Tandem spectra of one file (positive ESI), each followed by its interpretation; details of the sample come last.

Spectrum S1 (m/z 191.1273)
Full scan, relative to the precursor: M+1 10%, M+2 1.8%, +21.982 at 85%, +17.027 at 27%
(50.024, 2.1)
(73.065, 100.0) = C4H9O+ (C5H10O3 lost)
(100.024, 4.2)
(101.060, 69.2) = C5H9O2+ (C4H10O2 lost)
(116.966, 2.6)
(128.020, 3.6)
(160.963, 3.0)
Interpretation: Likely formula C9H18O4 ([M+H]+, ion C9H19O4+). (p = 0.93). RT 9.3 min. Collision energy 40.
Possible structures for C9H18O4 [M+H]+ (probability): 1-(1-methoxypropan-2-yloxy)propan-2-yl acetate, COCC(C)OCC(C)OC(C)=O 35% | other 65%

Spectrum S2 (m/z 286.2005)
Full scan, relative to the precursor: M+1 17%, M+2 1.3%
(55.055, 5.3) = C4H7+
(57.034, 1.1)
(58.065, 1.0)
(60.081, 7.3) = C3H10N+
(84.960, 1.9)
(85.028, 100.0) = C4H5O2+
(86.032, 1.9)
(97.101, 1.7)
(144.102, 1.3)
(148.899, 1.1)
(227.128, 2.2)
(240.910, 1.8)
(286.201, 21.9) = C15H28NO4+ precursor
Interpretation: The ion is C15H28NO4+. (p = 1.00). RT 9.8 min. Collision energy 40.

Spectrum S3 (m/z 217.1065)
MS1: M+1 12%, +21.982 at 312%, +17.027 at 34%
(55.055, 41.7) = C4H7+ (C6H10O5 lost)
(81.070, 45.4) = C6H9+ (C4H8O5 lost)
(83.049, 44.8) = C5H7O+ (C5H10O4 lost)
(95.085, 31.1) = C7H11+ (C3H6O5 lost)
(101.060, 26.3) = C5H9O2+ (C5H8O3 lost)
(111.044, 100.0) = C6H7O2+ (C4H10O3 lost)
(130.065, 22.7)
(135.104, 16.3)
(146.962, 22.4)
(155.071, 86.3) = C8H11O3+ (C2H6O2 lost)
(168.081, 17.6)
(173.081, 37.6) = C8H13O4+ (C2H4O lost)
(209.084, 19.8)
(217.108, 36.1) = C10H17O5+ precursor
Interpretation: Tentative composition C10H17O5+. (p = 0.64). RT 8.9 min. Collision energy 40.
Possible structures for C10H16O5 [M+H]+ (probability): Lactone G (AA-DEG), O=C1CCCCC(=O)OCCOCCO1 20% | other 80%

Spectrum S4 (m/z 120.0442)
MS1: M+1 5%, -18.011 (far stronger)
(60.045, 2.0)
(61.040, 1.0)
(65.039, 30.9) = C5H5+ (C2HNO lost)
(92.049, 100.0) = C6H6N+ (CO lost)
(93.053, 3.7)
(97.008, 1.3)
(110.060, 4.7)
(120.045, 72.2) = C7H6NO+ precursor
Interpretation: The ion is C7H6NO+. (p = 1.00). RT 8.6 min. Collision energy 40.

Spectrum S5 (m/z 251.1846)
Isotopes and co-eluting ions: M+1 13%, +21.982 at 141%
(57.034, 4.4) = C3H5O+ (C9H22O4 lost)
(59.049, 100.0) = C3H7O+ (C9H20O4 lost)
(91.120, 4.0)
Interpretation: Likely formula C12H26O5 ([M+H]+, ion C12H27O5+). (p = 0.96). RT 8.4 min. Collision energy 40.
Possible structures for C12H26O5 [M+H]+ (probability): Tetrapropylene glycol, CC(O)COC(C)COC(C)COC(C)CO 36% | CC(O)COC(C)COCC(C)OCC(C)O 14% | 3-[3-[3-(3-hydroxypropoxy)propoxy]propoxy]propan-1-ol, OCCCOCCCOCCCOCCCO 5% | other 45%

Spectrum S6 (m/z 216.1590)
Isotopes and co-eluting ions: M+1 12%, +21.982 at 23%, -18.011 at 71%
(67.054, 26.3) = C5H7+ (C6H15NO3 lost)
(69.070, 42.3) = C5H9+ (C6H13NO3 lost)
(74.931, 22.7)
(92.900, 18.8)
(93.070, 25.5) = C7H9+ (C4H13NO3 lost)
(135.116, 28.5) = C10H15+ (CH7NO3 lost)
(151.939, 26.2)
(152.144, 28.0) = C10H18N+ (CH2O2 + H2O lost)
(198.148, 100.0) = C11H20NO2+ (H2O lost)
Interpretation: Likely formula C11H21NO3 ([M+H]+, ion C11H22NO3+). (p = 0.94). RT 9.5 min. Collision energy 40.
Possible structures for C11H21NO3 [M+H]+ (probability): 11-amino-11-oxoundecanoic acid, NC(=O)CCCCCCCCCC(=O)O (in silico) 12% | other 88%

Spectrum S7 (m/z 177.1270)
(55.935, 16.3)
(59.049, 100.0) = C3H7O+ (C9H10 lost)
(89.039, 3.8)
(91.054, 5.6) = C7H7+ (C5H10O lost)
(92.077, 3.8)
(103.040, 3.7)
(128.950, 5.0)
(131.086, 22.4) = C10H11+ (C2H6O lost)
(145.028, 4.9)
(146.961, 13.7)
(149.097, 4.0) = C10H13O+ (C2H4 lost)
(153.956, 4.3)
(159.117, 9.1) = C12H15+ (H2O lost)
(177.127, 37.9) = C12H17O+ precursor
Interpretation: The ion is C12H17O+. (p = 0.99). RT 9.2 min. Collision energy 40.

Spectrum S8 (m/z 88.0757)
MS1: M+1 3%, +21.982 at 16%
(58.066, 2.4) = C3H8N+ (CH2O lost)
(60.045, 7.8) = C2H6NO+ (C2H4 lost)
(70.065, 33.3) = C4H8N+ (H2O lost)
(71.013, 1.6)
(71.049, 1.5) = C4H7O+ (NH3 lost)
(72.081, 6.2)
(88.076, 100.0) = C4H10NO+ precursor
Interpretation: Likely formula C4H9NO ([M+H]+, ion C4H10NO+). (p = 0.94). RT 10.2 min. Collision energy 40.
Possible structures for C4H9NO [M+H]+ (probability): 2-(1-Aziridinyl)ethanol, OCCN1CC1 8% | pyrrolidin-3-ol, OC1CCNC1 4% | other 88%

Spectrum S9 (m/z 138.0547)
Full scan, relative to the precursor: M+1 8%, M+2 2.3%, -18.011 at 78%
(56.965, 10.3)
(65.039, 4.7) = C5H5+ (C2H3NO2 lost)
(92.050, 22.2) = C6H6N+ (CH2O2 lost)
(120.045, 100.0) = C7H6NO+ (H2O lost)
(121.048, 4.1)
Interpretation: The ion is C7H8NO2+. (p = 1.00). RT 8.6 min. Collision energy 40.

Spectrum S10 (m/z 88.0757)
(58.065, 1.6) = C3H8N+ (CH2O lost)
(60.045, 7.5) = C2H6NO+ (C2H4 lost)
(70.065, 31.5) = C4H8N+ (H2O lost)
(71.013, 2.6)
(72.081, 3.0)
(88.076, 100.0) = C4H10NO+ precursor
Interpretation: Likely formula C4H9NO ([M+H]+, ion C4H10NO+). (p = 0.81). RT 9.3 min. Collision energy 40.

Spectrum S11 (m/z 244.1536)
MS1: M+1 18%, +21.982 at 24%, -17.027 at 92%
(70.054, 27.1)
(100.981, 28.8)
(121.101, 32.1) = C9H13+ (C3H9NO4 lost)
(123.080, 64.5) = C8H11O+ (C4H11NO3 lost)
(127.032, 27.5)
(154.875, 26.2)
(169.086, 100.0) = C9H13O3+ (C3H9NO lost)
Interpretation: The ion is C12H22NO4+. (p = 0.95). RT 9.5 min. Collision energy 40.

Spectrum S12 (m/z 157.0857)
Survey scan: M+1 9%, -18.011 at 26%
(55.018, 6.1) = C3H3O+ (C5H10O2 lost)
(55.055, 100.0) = C4H7+ (C4H6O3 lost)
(56.965, 17.4)
(69.070, 50.7) = C5H9+ (C3H4O3 lost)
(74.931, 6.8)
(83.086, 71.3) = C6H11+ (C2H2O3 lost)
(87.080, 4.3) = C5H11O+ (C3H2O2 lost)
(93.070, 5.6) = C7H9+ (CH2O2 + H2O lost)
(97.008, 11.1)
(110.070, 3.0)
(113.982, 2.7)
(125.002, 11.6)
(138.873, 2.7)
Interpretation: The ion is C8H13O3+. (p = 1.00). RT 8.6 min. Collision energy 40.

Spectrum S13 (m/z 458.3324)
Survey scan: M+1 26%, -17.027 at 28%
(59.049, 100.0) = C3H7O+
(63.954, 11.3)
(89.060, 54.3) = C4H9O2+
(92.078, 11.3)
(99.114, 12.3)
(103.076, 18.7) = C5H11O2+
(112.000, 10.4)
(121.896, 10.8)
(147.101, 21.1) = C7H15O3+
(171.803, 10.7)
Interpretation: Likely formula C21H44O9 ([M+NH4]+, ion C21H48NO9+). Class: Organooxygen compounds. (p = 0.92). RT 9.2 min. Collision energy 40.
Possible structures for C21H44O9 [M+NH4]+ (probability): CCCCOCCOCCOCCOCCOCCOCCOCCOCCOC 17% | other 83%

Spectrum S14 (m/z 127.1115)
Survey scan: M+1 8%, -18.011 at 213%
(52.998, 1.7)
(53.033, 2.1)
(55.055, 8.6) = C4H7+ (C4H8O lost)
(55.067, 1.8)
(56.965, 7.7)
(57.034, 3.2)
(57.070, 19.0) = C4H9+ (C4H6O lost)
(64.955, 8.3)
(67.054, 69.0) = C5H7+ (C3H8O lost)
(68.058, 2.9)
(69.070, 49.2) = C5H9+ (C3H6O lost)
(71.049, 3.1)
(79.054, 3.3)
(81.070, 27.5) = C6H9+ (C2H6O lost)
(83.013, 2.7)
(83.085, 2.6)
(84.015, 2.3)
(84.960, 20.4)
(92.018, 9.0)
(102.971, 3.3)
(109.101, 100.0) = C8H13+ (H2O lost)
(110.105, 3.2)
Interpretation: Likely formula C8H14O ([M+H]+, ion C8H15O+). (p = 0.88). RT 8.5 min. Collision energy 40.

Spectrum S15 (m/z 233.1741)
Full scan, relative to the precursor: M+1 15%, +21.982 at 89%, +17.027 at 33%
(57.034, 100.0) = C3H5O+ (C9H20O3 lost)
(59.049, 57.0) = C3H7O+ (C9H18O3 lost)
(94.037, 14.4)
(148.128, 16.1)
Interpretation: The ion is C12H25O4+. (p = 0.98). RT 9.7 min. Collision energy 40.

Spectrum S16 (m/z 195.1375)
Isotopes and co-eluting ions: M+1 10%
(51.940, 14.6)
(67.054, 12.9) = C5H7+ (C7H12O2 lost)
(68.942, 10.5)
(69.070, 14.8) = C5H9+ (C7H10O2 lost)
(72.017, 9.9)
(72.937, 67.4)
(79.054, 100.0) = C6H7+ (C6H12O2 lost)
(81.069, 11.1) = C6H9+ (C6H10O2 lost)
(83.049, 40.8) = C5H7O+ (C7H12O lost)
(84.960, 13.1)
(85.946, 10.2)
(90.947, 15.3)
(93.070, 75.4) = C7H9+ (C5H10O2 lost)
(102.948, 15.2)
(107.049, 9.0) = C7H7O+ (C5H12O lost)
(107.085, 14.0) = C8H11+ (C4H8O2 lost)
(113.964, 56.1)
(131.974, 52.1)
(135.044, 37.8)
(135.117, 58.5) = C10H15+ (C2H4O2 lost)
(149.963, 12.2)
(153.128, 11.2) = C10H17O+ (C2H2O lost)
Interpretation: The ion is C12H19O2+. (p = 0.99). RT 10.1 min. Collision energy 40.
Possible structures for C12H18O2 [M+H]+ (probability): Myrtenyl acetate, CC(=O)OCC1=CCC2CC1C2(C)C 9% | (2,6-dimethyl-6-bicyclo[3.1.1]hept-2-enyl)methyl acetate, CC(=O)OCC1(C)C2CC=C(C)C1C2 3% | other 88%

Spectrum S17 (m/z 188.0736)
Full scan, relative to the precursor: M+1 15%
(57.070, 6.7) = C4H9+ (C4H5NO2S lost)
(74.006, 6.2) = C2H4NS+ (C6H10O2 lost)
(76.021, 8.1) = C2H6NS+ (C6H8O2 lost)
(84.960, 12.5)
(101.042, 11.3) = C5H9S+ (C3H5NO2 lost)
(118.068, 100.0) = C5H12NS+ (C3H2O2 lost)
Interpretation: Tentative composition C8H14NO2S+. (p = 0.51). RT 8.5 min. Collision energy 40.

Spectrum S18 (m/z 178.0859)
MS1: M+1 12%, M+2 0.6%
(106.065, 1.8)
(117.057, 3.6)
(132.081, 100.0) = C9H10N+ (CH2O2 lost)
(133.084, 3.9)
(178.086, 5.6) = C10H12NO2+ precursor
Interpretation: Likely formula C10H11NO2 ([M+H]+, ion C10H12NO2+). (p = 1.00). RT 9.1 min. Collision energy 40.
Possible structures for C10H11NO2 [M+H]+ (probability): 1,2,3,4-tetrahydroquinoline-2-carboxylic acid, O=C(O)C1CCc2ccccc2N1 44% | 1,2,3,4-tetrahydroquinolin-2-yl formate, O=COC1CCc2ccccc2N1 4% | other 52%

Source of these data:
Organism: Canis lupus familiaris
Instrument: Thermo Q Exactive Orbitrap
Sample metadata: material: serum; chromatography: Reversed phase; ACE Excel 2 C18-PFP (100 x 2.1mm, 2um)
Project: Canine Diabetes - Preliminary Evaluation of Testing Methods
